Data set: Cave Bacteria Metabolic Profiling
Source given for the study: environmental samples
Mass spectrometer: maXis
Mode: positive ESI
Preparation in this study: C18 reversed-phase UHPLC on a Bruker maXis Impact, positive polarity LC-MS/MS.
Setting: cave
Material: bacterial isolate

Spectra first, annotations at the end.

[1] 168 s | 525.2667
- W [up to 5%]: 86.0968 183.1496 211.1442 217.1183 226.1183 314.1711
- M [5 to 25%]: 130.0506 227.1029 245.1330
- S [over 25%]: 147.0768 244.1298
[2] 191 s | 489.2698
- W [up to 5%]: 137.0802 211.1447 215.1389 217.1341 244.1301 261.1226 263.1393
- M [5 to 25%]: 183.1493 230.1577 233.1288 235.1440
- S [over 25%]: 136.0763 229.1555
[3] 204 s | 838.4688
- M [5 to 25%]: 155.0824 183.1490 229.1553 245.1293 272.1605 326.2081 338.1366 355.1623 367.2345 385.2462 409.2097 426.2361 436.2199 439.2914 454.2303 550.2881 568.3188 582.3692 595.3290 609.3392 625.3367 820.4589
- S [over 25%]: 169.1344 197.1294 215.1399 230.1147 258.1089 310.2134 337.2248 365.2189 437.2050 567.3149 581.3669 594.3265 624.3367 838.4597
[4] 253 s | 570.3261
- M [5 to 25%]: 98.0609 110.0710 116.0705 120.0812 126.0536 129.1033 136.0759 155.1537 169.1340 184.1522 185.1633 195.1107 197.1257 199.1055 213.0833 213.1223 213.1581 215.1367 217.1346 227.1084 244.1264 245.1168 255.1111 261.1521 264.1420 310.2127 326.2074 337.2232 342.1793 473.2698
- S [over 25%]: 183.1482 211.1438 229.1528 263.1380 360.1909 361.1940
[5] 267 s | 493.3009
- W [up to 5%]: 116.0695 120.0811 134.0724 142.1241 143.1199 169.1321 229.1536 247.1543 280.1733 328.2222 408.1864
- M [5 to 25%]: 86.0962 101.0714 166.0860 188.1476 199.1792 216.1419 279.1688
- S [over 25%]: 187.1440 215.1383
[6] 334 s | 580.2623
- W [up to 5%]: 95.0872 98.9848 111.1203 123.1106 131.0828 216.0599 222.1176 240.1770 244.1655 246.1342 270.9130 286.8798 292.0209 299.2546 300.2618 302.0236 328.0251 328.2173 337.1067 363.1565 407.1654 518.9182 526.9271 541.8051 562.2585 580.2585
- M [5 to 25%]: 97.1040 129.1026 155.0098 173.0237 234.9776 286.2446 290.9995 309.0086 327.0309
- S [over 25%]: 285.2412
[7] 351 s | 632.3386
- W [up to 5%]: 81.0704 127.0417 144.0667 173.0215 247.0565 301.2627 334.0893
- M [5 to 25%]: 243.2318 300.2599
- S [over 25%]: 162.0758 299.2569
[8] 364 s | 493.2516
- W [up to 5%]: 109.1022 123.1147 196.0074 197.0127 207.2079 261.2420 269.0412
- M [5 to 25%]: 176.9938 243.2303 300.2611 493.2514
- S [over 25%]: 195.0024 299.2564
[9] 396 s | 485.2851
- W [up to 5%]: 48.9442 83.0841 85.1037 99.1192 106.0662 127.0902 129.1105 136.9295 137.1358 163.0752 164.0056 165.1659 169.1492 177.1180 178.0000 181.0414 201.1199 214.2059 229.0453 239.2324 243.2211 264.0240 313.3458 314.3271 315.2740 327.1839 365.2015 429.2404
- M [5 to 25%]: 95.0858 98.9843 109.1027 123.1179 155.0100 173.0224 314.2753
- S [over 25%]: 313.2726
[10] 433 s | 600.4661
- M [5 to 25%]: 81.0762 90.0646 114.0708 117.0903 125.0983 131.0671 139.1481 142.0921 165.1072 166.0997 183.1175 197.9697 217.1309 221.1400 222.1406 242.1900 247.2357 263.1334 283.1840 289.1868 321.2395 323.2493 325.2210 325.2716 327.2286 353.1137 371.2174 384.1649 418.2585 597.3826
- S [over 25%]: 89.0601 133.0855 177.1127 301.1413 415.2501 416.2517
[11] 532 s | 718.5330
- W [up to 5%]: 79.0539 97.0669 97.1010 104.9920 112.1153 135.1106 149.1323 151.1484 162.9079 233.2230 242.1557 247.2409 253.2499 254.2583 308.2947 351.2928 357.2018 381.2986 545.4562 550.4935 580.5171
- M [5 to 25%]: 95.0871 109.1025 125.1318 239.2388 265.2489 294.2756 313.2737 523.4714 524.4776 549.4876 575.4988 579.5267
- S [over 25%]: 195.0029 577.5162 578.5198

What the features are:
1 (525.2667): Likely formula C23H36N6O8 ([M+H]+, ion C23H37N6O8+). Likely class: Polypeptides.
Fragment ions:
- 130.0506 C5H8NO3+
- 147.0768 C5H11N2O3+
- 244.1298 C10H18N3O4+
Candidates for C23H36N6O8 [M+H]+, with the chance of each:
- CC(C)CC(NC(=O)CNC(=O)C1CCC(=O)N1)C(=O)N1CCCC1C(=O)NC(CCC(N)=O)C(=O)O (in silico) 0.06
- CCC(C)C(NC(=O)CNC(=O)C1CCC(=O)N1)C(=O)N1CCCC1C(=O)NC(CCC(N)=O)C(=O)O (in silico) 0.04
- other 0.90
2 (489.2698): The ion is C25H37N4O6+.
Fragment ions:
- 136.0763 C8H10NO+
- 183.1493 C10H19N2O+
- 229.1555 C11H21N2O3+
- 233.1288 C13H17N2O2+
- 235.1440 C13H19N2O2+
3 (838.4688): Likely formula C38H63N9O12 ([M+H]+, ion C38H64N9O12+). Likely class: Polypeptides.
Fragment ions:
- 155.0824 C7H11N2O2+
- 169.1344 C9H17N2O+
- 183.1490 C10H19N2O+
- 197.1294 C10H17N2O2+
- 215.1399 C10H19N2O3+
- 229.1553 C11H21N2O3+
- 820.4589 C38H62N9O11+
- 838.4597 precursor
Candidates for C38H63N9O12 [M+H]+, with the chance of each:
- CC(C)CC(NC(=O)C(NC(=O)C1CCCN1C(=O)C(CCC(=O)O)NC(=O)C(N)CCC(N)=O)C(C)C)C(=O)NCC(=O)N1CCCC1C(=O)NC(C(=O)O)C(C)C 0.12
- other 0.88
4 (570.3261): Likely formula C30H43N5O6 ([M+H]+, ion C30H44N5O6+). Likely class: Polypeptides.
Fragment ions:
- 98.0609 C5H8NO+
- 110.0710 C5H8N3+
- 116.0705 C5H10NO2+
- 120.0812 C8H10N+
- 129.1033 C6H13N2O+
- 136.0759 C8H10NO+
- 155.1537 C9H19N2+
- 169.1340 C9H17N2O+
- 183.1482 C10H19N2O+
- 197.1257 C5H17N4O4+
- 199.1055 C4H15N4O5+
- 211.1438 C11H19N2O2+
- 213.0833 C4H13N4O6+
- 213.1223 C10H17N2O3+
- 217.1346 C13H17N2O+
- 227.1084 C15H15O2+
- 229.1528 C11H21N2O3+
- 244.1264 C5H18N5O6+
- 245.1168 C15H17O3+
- 310.2127 C16H28N3O3+
- 337.2232 C17H29N4O3+
- 473.2698 C26H37N2O6+
Candidates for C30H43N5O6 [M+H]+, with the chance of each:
- CC(C)CC(N)C(=O)N1CCCC1C(=O)N1CCCC1C(=O)N1CCCC1C(=O)NC(Cc1ccccc1)C(=O)O 0.06
- CCC(C)C(NC(=O)C1CCCN1)C(=O)N1CCCC1C(=O)NC(Cc1ccccc1)C(=O)N1CCCC1C(=O)O 0.04
- CC(C)CC(NC(=O)C1CCCN1)C(=O)N1CCCC1C(=O)NC(Cc1ccccc1)C(=O)N1CCCC1C(=O)O (in silico) 0.03
- other 0.87
5 (493.3009): Likely formula C25H40N4O6 ([M+H]+, ion C25H41N4O6+).
Fragment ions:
- 86.0962 C5H12N+
- 101.0714 C4H9N2O+
- 166.0860 C9H12NO2+
- 187.1440 C9H19N2O2+
- 199.1792 C11H23N2O+
- 215.1383 C10H19N2O3+
Candidates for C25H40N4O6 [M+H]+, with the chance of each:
- CC(C)CC(NC(=O)C(CC(C)C)NC(=O)C(N)C(C)O)C(=O)NC(Cc1ccccc1)C(=O)O (in silico) 0.06
- CCC(C)C(NC(=O)C(N)C(C)O)C(=O)NC(CC(C)C)C(=O)NC(Cc1ccccc1)C(=O)O (in silico) 0.04
- other 0.90
6 (580.2623): The ion is C22H48NO12P2+. Likely class: Glycerophospholipids.
Fragment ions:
- 95.0872 C7H11+
- 155.0098 C3H8O5P+
- 285.2412 C17H33O3+
- 580.2585 precursor
7 (632.3386): The ion is C27H55NO13P+.
Fragment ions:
- 144.0667 C6H10NO3+
- 162.0758 C6H12NO4+
- 243.2318 C15H31O2+
- 299.2569 C18H35O3+
8 (493.2516): Lipid LPG 15:0 (C21H43O9P, [M+Na]+); chains and positions are not fixed.
Fragment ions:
- 195.0024 C3H9NaO6P+
- 243.2303 C15H31O2+
- 299.2564 C18H35O3+
- 493.2514 precursor
9 (485.2851): Tentative: LPG 16:0 (C22H45O9P, [M+H]+).
Fragment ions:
- 109.1027 C8H13+
- 155.0100 C3H8O5P+
- 313.2726 C19H37O3+
10 (600.4661): The ion is C30H66NO10+.
Fragment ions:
- 89.0601 C4H9O2+
- 117.0903 C6H13O2+
- 133.0855 C6H13O3+
- 139.1481 C10H19+
- 177.1127 C8H17O4+
- 183.1175 C14H15+
- 221.1400 C10H21O5+
- 242.1900 C17H24N+
- 321.2395 C20H33O3+
- 325.2210 C15H33O7+
- 325.2716 C20H37O3+
- 327.2286 C22H31O2+
- 415.2501 C18H39O10+
- 416.2517 C17H38NO10+
11 (718.5330): The ion is C39H77NO8P+. Likely class: Glycerophospholipids.
Fragment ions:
- 95.0871 C7H11+
- 109.1025 C8H13+
- 125.1318 C9H17+
- 149.1323 C11H17+
- 239.2388 C16H31O+
- 253.2499 C17H33O+
- 313.2737 C19H37O3+
- 381.2986 C23H41O4+
- 523.4714 C33H63O4+
- 524.4776 C36H62NO+
- 549.4876 C35H65O4+
- 577.5162 C37H69O4+
